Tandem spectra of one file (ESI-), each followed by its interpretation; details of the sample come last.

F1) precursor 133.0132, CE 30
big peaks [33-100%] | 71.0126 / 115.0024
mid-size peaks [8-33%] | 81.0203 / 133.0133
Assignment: Ion formula C4H5O5-; adduct and structure open. RT 11.1 min.
Peak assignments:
71.0126: C3H3O2- (CH2O3 lost)
115.0024: C4H3O4- (H2O lost)
133.0133: C4H5O5- (precursor)

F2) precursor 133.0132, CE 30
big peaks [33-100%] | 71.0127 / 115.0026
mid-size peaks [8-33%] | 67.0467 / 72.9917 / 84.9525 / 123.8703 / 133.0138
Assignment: Ion formula C4H5O5-; adduct and structure open. RT 11.3 min.
Peak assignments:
71.0127: C3H3O2- (CH2O3 lost)
72.9917: C2HO3- (C2H4O2 lost)
115.0026: C4H3O4- (H2O lost)
133.0138: C4H5O5- (precursor)

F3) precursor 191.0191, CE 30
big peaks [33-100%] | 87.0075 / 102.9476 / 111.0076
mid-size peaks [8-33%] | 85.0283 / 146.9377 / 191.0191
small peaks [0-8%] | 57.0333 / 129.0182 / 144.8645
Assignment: Citric acid, C6H8O7, [M-H]-, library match (level 2). SMILES C(=O)(O)CC(O)(CC(=O)O)C(=O)O. (Organic acids and derivatives > Carboxylic acids and derivatives). RT 11.1 min.
Peak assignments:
57.0333: C3H5O-
85.0283: C4H5O2-
87.0075: C3H3O3-
111.0076: C5H3O3- (CH4O4 lost)
129.0182: C5H5O4- (CH2O3 lost)
191.0191: C6H7O7- (precursor)

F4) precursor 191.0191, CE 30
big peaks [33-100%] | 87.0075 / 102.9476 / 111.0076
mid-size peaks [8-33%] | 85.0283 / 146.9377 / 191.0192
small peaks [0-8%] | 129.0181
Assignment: Neutral formula C6H8O7 ([M-H]-); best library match Citric acid, SMILES O=C(O)CC(O)(CC(=O)O)C(=O)O. No standard was run, so an isomer is possible. RT 11.3 min.
Peak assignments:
85.0283: C4H5O2-
87.0075: C3H3O3-
111.0076: C5H3O3- (CH4O4 lost)
129.0181: C5H5O4- (CH2O3 lost)
191.0192: C6H7O7- (precursor)

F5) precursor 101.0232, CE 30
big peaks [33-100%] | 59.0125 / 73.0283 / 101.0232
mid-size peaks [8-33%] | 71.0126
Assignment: Ion formula C4H5O3-; adduct and structure open. RT 11.3 min.
Peak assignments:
59.0125: C2H3O2- (C2H2O lost)
71.0126: C3H3O2- (CH2O lost)
73.0283: C3H5O2- (CO lost)
101.0232: C4H5O3- (precursor)

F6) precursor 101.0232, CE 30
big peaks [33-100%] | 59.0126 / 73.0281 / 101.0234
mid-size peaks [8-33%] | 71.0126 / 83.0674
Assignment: Ion formula C4H5O3-; adduct and structure open. RT 11.0 min.
Peak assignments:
59.0126: C2H3O2- (C2H2O lost)
71.0126: C3H3O2- (CH2O lost)
73.0281: C3H5O2- (CO lost)
101.0234: C4H5O3- (precursor)

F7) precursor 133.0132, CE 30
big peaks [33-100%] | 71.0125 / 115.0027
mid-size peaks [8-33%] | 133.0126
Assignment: Ion formula C4H5O5-; adduct and structure open. RT 12.1 min.
Peak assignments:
71.0125: C3H3O2- (CH2O3 lost)
115.0027: C4H3O4- (H2O lost)
133.0126: C4H5O5- (precursor)

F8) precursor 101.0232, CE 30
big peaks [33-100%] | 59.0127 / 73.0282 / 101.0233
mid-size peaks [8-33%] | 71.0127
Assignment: Ion formula C4H5O3-; adduct and structure open. RT 11.2 min.
Peak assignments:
59.0127: C2H3O2- (C2H2O lost)
71.0127: C3H3O2- (CH2O lost)
73.0282: C3H5O2- (CO lost)
101.0233: C4H5O3- (precursor)

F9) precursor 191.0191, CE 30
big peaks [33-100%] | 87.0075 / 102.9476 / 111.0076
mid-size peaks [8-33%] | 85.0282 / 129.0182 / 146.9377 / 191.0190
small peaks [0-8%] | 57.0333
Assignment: C6H8O7, seen as [M-H]-. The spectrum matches Citric acid, O=C(O)C(O)(CC(=O)O)CC(=O)O (MSI level 2). Belongs to Organic acids and derivatives / Carboxylic acids and derivatives. RT 11.7 min.
Peak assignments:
57.0333: C3H5O-
85.0282: C4H5O2-
87.0075: C3H3O3-
111.0076: C5H3O3- (CH4O4 lost)
129.0182: C5H5O4- (CH2O3 lost)
191.0190: C6H7O7- (precursor)

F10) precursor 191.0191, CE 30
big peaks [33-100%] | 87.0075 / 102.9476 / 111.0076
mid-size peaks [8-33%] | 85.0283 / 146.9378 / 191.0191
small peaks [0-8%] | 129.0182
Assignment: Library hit: Citric acid; C6H8O7; [M-H]-; O=C(O)CC(O)(CC(=O)O)C(=O)O. RT 11.3 min.
Peak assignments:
85.0283: C4H5O2-
87.0075: C3H3O3-
111.0076: C5H3O3- (CH4O4 lost)
129.0182: C5H5O4- (CH2O3 lost)
191.0191: C6H7O7- (precursor)

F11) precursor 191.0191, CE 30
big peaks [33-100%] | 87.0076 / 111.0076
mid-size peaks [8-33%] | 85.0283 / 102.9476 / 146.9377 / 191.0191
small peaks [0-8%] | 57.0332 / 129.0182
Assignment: Putatively Citric acid (C6H8O7, [M-H]-): C(=O)(O)C(O)(CC(=O)O)CC(=O)O No standard was run, so an isomer is possible. Class: Organic acids and derivatives / Carboxylic acids and derivatives. RT 12.1 min.
Peak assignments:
57.0332: C3H5O-
85.0283: C4H5O2-
87.0076: C3H3O3-
111.0076: C5H3O3- (CH4O4 lost)
129.0182: C5H5O4- (CH2O3 lost)
191.0191: C6H7O7- (precursor)

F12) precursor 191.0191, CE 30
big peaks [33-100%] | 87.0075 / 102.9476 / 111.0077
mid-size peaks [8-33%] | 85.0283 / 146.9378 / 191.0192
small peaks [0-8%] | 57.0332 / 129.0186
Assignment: Putatively Citric acid (C6H8O7, [M-H]-): O=C(O)CC(O)(CC(=O)O)C(=O)O. Class: Organic acids and derivatives / Carboxylic acids and derivatives. RT 11.5 min.
Peak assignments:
57.0332: C3H5O-
85.0283: C4H5O2-
87.0075: C3H3O3-
111.0077: C5H3O3- (CH4O4 lost)
129.0186: C5H5O4- (CH2O3 lost)
191.0192: C6H7O7- (precursor)

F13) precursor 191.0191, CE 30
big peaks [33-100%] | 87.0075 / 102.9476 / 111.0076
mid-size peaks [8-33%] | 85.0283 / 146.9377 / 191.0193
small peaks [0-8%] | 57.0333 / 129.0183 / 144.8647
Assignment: Level 2: Citric acid | C6H8O7 | [M-H]- | O=C(O)CC(O)(CC(=O)O)C(=O)O A positional isomer or stereoisomer could give the same spectrum. Belongs to Carboxylic acids and derivatives. RT 11.1 min.
Peak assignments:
57.0333: C3H5O-
85.0283: C4H5O2-
87.0075: C3H3O3-
111.0076: C5H3O3- (CH4O4 lost)
129.0183: C5H5O4- (CH2O3 lost)
191.0193: C6H7O7- (precursor)

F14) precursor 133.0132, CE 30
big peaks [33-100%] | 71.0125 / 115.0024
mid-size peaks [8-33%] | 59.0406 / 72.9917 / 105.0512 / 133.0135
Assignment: Ion formula C4H5O5-; adduct and structure open. RT 11.7 min.
Peak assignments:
71.0125: C3H3O2- (CH2O3 lost)
72.9917: C2HO3- (C2H4O2 lost)
115.0024: C4H3O4- (H2O lost)
133.0135: C4H5O5- (precursor)

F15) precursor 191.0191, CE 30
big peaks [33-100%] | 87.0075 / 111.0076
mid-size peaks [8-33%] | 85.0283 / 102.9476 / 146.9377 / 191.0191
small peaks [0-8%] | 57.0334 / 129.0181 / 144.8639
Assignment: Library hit: Citric acid; C6H8O7; [M-H]-; C(C(=O)O)C(O)(CC(=O)O)C(=O)O. (Carboxylic acids and derivatives). RT 12.1 min.
Peak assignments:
57.0334: C3H5O-
85.0283: C4H5O2-
87.0075: C3H3O3-
111.0076: C5H3O3- (CH4O4 lost)
129.0181: C5H5O4- (CH2O3 lost)
191.0191: C6H7O7- (precursor)

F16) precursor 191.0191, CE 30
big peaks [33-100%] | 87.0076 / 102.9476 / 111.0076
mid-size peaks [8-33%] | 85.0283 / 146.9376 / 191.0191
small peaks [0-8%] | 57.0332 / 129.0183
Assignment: C6H8O7, seen as [M-H]-. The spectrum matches Citric acid, O=C(O)CC(O)(CC(=O)O)C(=O)O (MSI level 2). (Organic acids and derivatives > Carboxylic acids and derivatives). RT 11.8 min.
Peak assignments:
57.0332: C3H5O-
85.0283: C4H5O2-
87.0076: C3H3O3-
111.0076: C5H3O3- (CH4O4 lost)
129.0183: C5H5O4- (CH2O3 lost)
191.0191: C6H7O7- (precursor)

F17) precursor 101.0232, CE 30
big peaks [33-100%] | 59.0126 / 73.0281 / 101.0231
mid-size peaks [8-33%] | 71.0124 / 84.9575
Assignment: Ion formula C4H5O3-; adduct and structure open. RT 11.8 min.
Peak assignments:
59.0126: C2H3O2- (C2H2O lost)
71.0124: C3H3O2- (CH2O lost)
73.0281: C3H5O2- (CO lost)
101.0231: C4H5O3- (precursor)

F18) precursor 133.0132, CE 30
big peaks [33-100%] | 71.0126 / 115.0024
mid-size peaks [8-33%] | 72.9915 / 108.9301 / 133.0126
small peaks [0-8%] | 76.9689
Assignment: Ion formula C4H5O5-; adduct and structure open. RT 11.0 min.
Peak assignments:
71.0126: C3H3O2- (CH2O3 lost)
72.9915: C2HO3- (C2H4O2 lost)
115.0024: C4H3O4- (H2O lost)
133.0126: C4H5O5- (precursor)

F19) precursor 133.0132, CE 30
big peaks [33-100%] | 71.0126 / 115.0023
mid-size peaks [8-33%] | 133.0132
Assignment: Ion formula C4H5O5-; adduct and structure open. RT 11.3 min.
Peak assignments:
71.0126: C3H3O2- (CH2O3 lost)
115.0023: C4H3O4- (H2O lost)
133.0132: C4H5O5- (precursor)

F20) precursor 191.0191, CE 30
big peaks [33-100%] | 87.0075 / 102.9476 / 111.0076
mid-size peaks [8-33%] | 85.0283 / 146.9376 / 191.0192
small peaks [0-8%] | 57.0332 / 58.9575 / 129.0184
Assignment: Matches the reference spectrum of Citric acid. Formula C6H8O7, ion [M-H]-, structure O=C(O)CC(O)(CC(=O)O)C(=O)O. Stereochemistry is not determined. (Organic acids and derivatives > Carboxylic acids and derivatives). RT 11.6 min.
Peak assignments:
57.0332: C3H5O-
85.0283: C4H5O2-
87.0075: C3H3O3-
111.0076: C5H3O3- (CH4O4 lost)
129.0184: C5H5O4- (CH2O3 lost)
191.0192: C6H7O7- (precursor)

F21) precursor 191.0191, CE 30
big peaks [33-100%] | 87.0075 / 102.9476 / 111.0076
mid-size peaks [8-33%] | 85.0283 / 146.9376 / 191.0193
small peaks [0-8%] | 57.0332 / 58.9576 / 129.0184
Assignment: Citric acid, C6H8O7, [M-H]-, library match (level 2). SMILES C(O)(CC(=O)O)(CC(=O)O)C(=O)O. Class: Organic acids and derivatives > Carboxylic acids and derivatives. RT 11.2 min.
Peak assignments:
57.0332: C3H5O-
85.0283: C4H5O2-
87.0075: C3H3O3-
111.0076: C5H3O3- (CH4O4 lost)
129.0184: C5H5O4- (CH2O3 lost)
191.0193: C6H7O7- (precursor)

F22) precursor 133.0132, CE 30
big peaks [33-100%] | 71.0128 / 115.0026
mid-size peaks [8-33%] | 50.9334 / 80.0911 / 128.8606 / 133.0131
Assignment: Ion formula C4H5O5-; adduct and structure open. RT 11.8 min.
Peak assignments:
71.0128: C3H3O2- (CH2O3 lost)
115.0026: C4H3O4- (H2O lost)
133.0131: C4H5O5- (precursor)

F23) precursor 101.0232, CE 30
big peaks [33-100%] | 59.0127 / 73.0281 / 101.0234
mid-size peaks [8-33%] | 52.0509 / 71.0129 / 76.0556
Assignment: Ion formula C4H5O3-; adduct and structure open. RT 11.5 min.
Peak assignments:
59.0127: C2H3O2- (C2H2O lost)
71.0129: C3H3O2- (CH2O lost)
73.0281: C3H5O2- (CO lost)
101.0234: C4H5O3- (precursor)

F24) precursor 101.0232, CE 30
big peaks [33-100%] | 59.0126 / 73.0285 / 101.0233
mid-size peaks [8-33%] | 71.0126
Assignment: Ion formula C4H5O3-; adduct and structure open. RT 11.1 min.
Peak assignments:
59.0126: C2H3O2- (C2H2O lost)
71.0126: C3H3O2- (CH2O lost)
73.0285: C3H5O2- (CO lost)
101.0233: C4H5O3- (precursor)

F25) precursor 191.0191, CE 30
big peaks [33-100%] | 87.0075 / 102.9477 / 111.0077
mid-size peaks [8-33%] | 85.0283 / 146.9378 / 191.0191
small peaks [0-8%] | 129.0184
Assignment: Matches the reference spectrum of Citric acid. Formula C6H8O7, ion [M-H]-, structure O=C(O)CC(O)(CC(=O)O)C(=O)O. No standard was run, so an isomer is possible. (Organic acids and derivatives / Carboxylic acids and derivatives). RT 11.6 min.
Peak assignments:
85.0283: C4H5O2-
87.0075: C3H3O3-
111.0077: C5H3O3- (CH4O4 lost)
129.0184: C5H5O4- (CH2O3 lost)
191.0191: C6H7O7- (precursor)

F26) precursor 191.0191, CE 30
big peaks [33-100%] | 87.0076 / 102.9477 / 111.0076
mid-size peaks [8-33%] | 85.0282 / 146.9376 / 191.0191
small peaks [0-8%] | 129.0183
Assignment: C6H8O7, seen as [M-H]-. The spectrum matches Citric acid, O=C(O)CC(O)(CC(=O)O)C(=O)O (MSI level 2). RT 11.9 min.
Peak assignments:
85.0282: C4H5O2-
87.0076: C3H3O3-
111.0076: C5H3O3- (CH4O4 lost)
129.0183: C5H5O4- (CH2O3 lost)
191.0191: C6H7O7- (precursor)

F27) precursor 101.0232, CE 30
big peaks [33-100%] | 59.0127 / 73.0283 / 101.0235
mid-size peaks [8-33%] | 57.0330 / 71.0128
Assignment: Ion formula C4H5O3-; adduct and structure open. RT 11.4 min.
Peak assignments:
57.0330: C3H5O- (CO2 lost)
59.0127: C2H3O2- (C2H2O lost)
71.0128: C3H3O2- (CH2O lost)
73.0283: C3H5O2- (CO lost)
101.0235: C4H5O3- (precursor)

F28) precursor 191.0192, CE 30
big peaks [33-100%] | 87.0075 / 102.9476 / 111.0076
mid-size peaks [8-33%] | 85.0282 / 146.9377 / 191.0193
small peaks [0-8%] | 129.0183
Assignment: [M-H]-, C6H8O7, O=C(O)CC(O)(CC(=O)O)C(=O)O, Citric acid [level 2] Isomers are not excluded. Class: Organic acids and derivatives / Carboxylic acids and derivatives. RT 11.2 min.
Peak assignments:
85.0282: C4H5O2-
87.0075: C3H3O3-
111.0076: C5H3O3- (CH4O4 lost)
129.0183: C5H5O4- (CH2O3 lost)
191.0193: C6H7O7- (precursor)

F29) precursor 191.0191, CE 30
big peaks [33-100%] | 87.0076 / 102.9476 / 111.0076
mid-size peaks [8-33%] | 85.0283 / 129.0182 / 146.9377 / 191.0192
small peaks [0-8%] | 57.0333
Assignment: Level 2: Citric acid | C6H8O7 | [M-H]- | O=C(O)CC(O)(CC(=O)O)C(=O)O. (Organic acids and derivatives > Carboxylic acids and derivatives). RT 11.5 min.
Peak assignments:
57.0333: C3H5O-
85.0283: C4H5O2-
87.0076: C3H3O3-
111.0076: C5H3O3- (CH4O4 lost)
129.0182: C5H5O4- (CH2O3 lost)
191.0192: C6H7O7- (precursor)

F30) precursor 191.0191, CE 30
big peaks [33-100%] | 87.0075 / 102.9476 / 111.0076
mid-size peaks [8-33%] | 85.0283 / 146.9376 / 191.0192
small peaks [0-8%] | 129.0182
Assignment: [M-H]-, C6H8O7, O=C(O)CC(O)(CC(=O)O)C(=O)O, Citric acid [level 2]. RT 11.4 min.
Peak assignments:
85.0283: C4H5O2-
87.0075: C3H3O3-
111.0076: C5H3O3- (CH4O4 lost)
129.0182: C5H5O4- (CH2O3 lost)
191.0192: C6H7O7- (precursor)

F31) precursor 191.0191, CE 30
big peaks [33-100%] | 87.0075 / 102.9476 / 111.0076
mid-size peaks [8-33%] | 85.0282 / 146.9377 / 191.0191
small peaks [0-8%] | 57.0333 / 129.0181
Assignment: Neutral formula C6H8O7 ([M-H]-); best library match Citric acid, SMILES O=C(O)CC(O)(CC(=O)O)C(=O)O. (Organic acids and derivatives / Carboxylic acids and derivatives). RT 11.8 min.
Peak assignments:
57.0333: C3H5O-
85.0282: C4H5O2-
87.0075: C3H3O3-
111.0076: C5H3O3- (CH4O4 lost)
129.0181: C5H5O4- (CH2O3 lost)
191.0191: C6H7O7- (precursor)

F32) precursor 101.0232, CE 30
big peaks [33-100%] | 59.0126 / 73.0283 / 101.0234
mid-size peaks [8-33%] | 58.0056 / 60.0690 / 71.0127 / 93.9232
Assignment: Ion formula C4H5O3-; adduct and structure open. RT 11.9 min.
Peak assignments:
59.0126: C2H3O2- (C2H2O lost)
71.0127: C3H3O2- (CH2O lost)
73.0283: C3H5O2- (CO lost)
101.0234: C4H5O3- (precursor)

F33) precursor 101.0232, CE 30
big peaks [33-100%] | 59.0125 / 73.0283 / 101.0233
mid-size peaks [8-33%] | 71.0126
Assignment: Ion formula C4H5O3-; adduct and structure open. RT 11.7 min.
Peak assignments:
59.0125: C2H3O2- (C2H2O lost)
71.0126: C3H3O2- (CH2O lost)
73.0283: C3H5O2- (CO lost)
101.0233: C4H5O3- (precursor)

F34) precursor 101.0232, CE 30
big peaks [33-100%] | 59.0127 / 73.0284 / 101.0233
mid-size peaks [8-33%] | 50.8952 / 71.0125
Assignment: Ion formula C4H5O3-; adduct and structure open. RT 11.6 min.
Peak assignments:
59.0127: C2H3O2- (C2H2O lost)
71.0125: C3H3O2- (CH2O lost)
73.0284: C3H5O2- (CO lost)
101.0233: C4H5O3- (precursor)

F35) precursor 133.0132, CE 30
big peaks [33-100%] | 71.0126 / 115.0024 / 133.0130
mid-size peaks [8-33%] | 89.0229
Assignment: Ion formula C4H5O5-; adduct and structure open. RT 12.1 min.
Peak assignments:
71.0126: C3H3O2- (CH2O3 lost)
89.0229: C3H5O3- (CO2 lost)
115.0024: C4H3O4- (H2O lost)
133.0130: C4H5O5- (precursor)

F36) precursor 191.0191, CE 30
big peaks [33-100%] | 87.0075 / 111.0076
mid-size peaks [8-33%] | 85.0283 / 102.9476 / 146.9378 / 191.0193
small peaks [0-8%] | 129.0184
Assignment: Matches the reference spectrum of Citric acid. Formula C6H8O7, ion [M-H]-, structure O=C(O)CC(O)(CC(=O)O)C(=O)O. RT 12.0 min.
Peak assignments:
85.0283: C4H5O2-
87.0075: C3H3O3-
111.0076: C5H3O3- (CH4O4 lost)
129.0184: C5H5O4- (CH2O3 lost)
191.0193: C6H7O7- (precursor)

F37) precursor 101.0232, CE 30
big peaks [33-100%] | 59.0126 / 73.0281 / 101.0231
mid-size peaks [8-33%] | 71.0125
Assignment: Ion formula C4H5O3-; adduct and structure open. RT 11.1 min.
Peak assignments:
59.0126: C2H3O2- (C2H2O lost)
71.0125: C3H3O2- (CH2O lost)
73.0281: C3H5O2- (CO lost)
101.0231: C4H5O3- (precursor)

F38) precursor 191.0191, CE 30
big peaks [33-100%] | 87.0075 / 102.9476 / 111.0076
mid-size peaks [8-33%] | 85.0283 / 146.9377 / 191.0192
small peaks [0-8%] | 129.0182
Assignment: C6H8O7, seen as [M-H]-. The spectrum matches Citric acid, O=C(O)CC(O)(CC(=O)O)C(=O)O (MSI level 2). Class: Carboxylic acids and derivatives. RT 11.9 min.
Peak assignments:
85.0283: C4H5O2-
87.0075: C3H3O3-
111.0076: C5H3O3- (CH4O4 lost)
129.0182: C5H5O4- (CH2O3 lost)
191.0192: C6H7O7- (precursor)

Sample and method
Organism or sample type: Arabidopsis thaliana
Mass spectrometer: Thermo Q Exactive HF hybrid Orbitrap
Sample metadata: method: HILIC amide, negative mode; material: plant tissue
Title: Arabidopsis Nit1 knockout metabolomics
Repository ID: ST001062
